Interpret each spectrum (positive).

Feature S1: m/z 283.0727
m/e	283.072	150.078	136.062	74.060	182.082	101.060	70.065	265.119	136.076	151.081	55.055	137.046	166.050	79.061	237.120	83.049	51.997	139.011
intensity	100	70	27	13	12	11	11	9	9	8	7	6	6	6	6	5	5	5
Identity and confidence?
Likely formula C10H16N2O4S ([M+Na]+, ion C10H16N2NaO4S+). Another ion of the same compound would help confirm this. Observed at 0.4 min.
Peaks:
- m/z 283.072 C10H16N2NaO4S+ (precursor)
- m/z 182.082 C9H12NO3+
- m/z 166.050 C8H8NO3+
- m/z 139.011 C3H4N2NaO3+
- m/z 136.076 C8H10NO+
- m/z 101.060 C5H9O2+
- m/z 83.049 C5H7O+
- m/z 74.060 C3H8NO+
- m/z 70.065 C4H8N+
- m/z 55.055 C4H7+

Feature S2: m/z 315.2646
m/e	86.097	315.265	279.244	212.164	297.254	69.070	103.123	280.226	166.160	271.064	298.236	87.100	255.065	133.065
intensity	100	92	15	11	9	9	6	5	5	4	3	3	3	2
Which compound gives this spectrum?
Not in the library, but it fragments like 3-hydroxylauroyl cadaverine (CCCCCCCCCC(O)CC(=O)NCCCCCN) offset by +13.9793 = +O -H2. Likely C17H34N2O3, observed as [M+H]+. The link is tentative. Observed at 3.6 min.
Peaks:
- m/z 315.265 C17H35N2O3+ (precursor)
- m/z 297.254 C17H33N2O2+ (loss of H2O)
- m/z 212.164 C12H22NO2+
- m/z 103.123 C5H15N2+
- m/z 86.097 C5H12N+
- m/z 69.070 C5H9+

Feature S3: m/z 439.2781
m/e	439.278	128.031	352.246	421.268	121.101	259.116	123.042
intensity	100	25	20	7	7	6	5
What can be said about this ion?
Likely formula C21H40N2O6 ([M+Na]+, ion C21H40N2NaO6+). Observed at 6.0 min.
Peaks:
- m/z 439.278 C21H40N2NaO6+ (precursor)
- m/z 421.268 C21H38N2NaO5+ (loss of H2O)
- m/z 352.246 C18H35NNaO4+ (loss of C3H5NO2)
- m/z 259.116 C10H20NaO6+
- m/z 128.031 C3H7NNaO3+
- m/z 123.042 C5H8NaO2+
- m/z 121.101 C9H13+
Ranked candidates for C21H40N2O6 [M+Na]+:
- CCCCCCCCCCCCCC(O)CC(=O)NCC(=O)NC(CO)C(=O)O (in silico), p=7%
- CC(C)CCCCCCCCCCC(O)CC(=O)NCC(=O)NC(CO)C(=O)O (in silico), p=5%
- none of these, p=88%

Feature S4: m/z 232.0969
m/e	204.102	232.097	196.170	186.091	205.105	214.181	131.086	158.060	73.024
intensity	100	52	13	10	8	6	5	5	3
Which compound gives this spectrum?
Likely formula C13H13NO3 ([M+H]+, ion C13H14NO3+). Observed at 3.1 min.
Peaks:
- m/z 232.097 C13H14NO3+ (precursor)
- m/z 204.102 C12H14NO2+ (loss of CO)
- m/z 186.091 C12H12NO+ (loss of CH2O2)
- m/z 158.060 C10H8NO+ (loss of C3H6O2)
- m/z 131.086 C10H11+

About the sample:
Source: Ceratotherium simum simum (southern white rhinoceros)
Acquired on: Q Exactive
Method: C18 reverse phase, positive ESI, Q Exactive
Latitude and longitude as deposited: 32.88 N, 117.23 W
Health: healthy
Setting: zoo
Material: feces
Sex: female
Extract: methanol-water (1:1)
Dataset: SD Zoo - Rhino fecal samples 2019
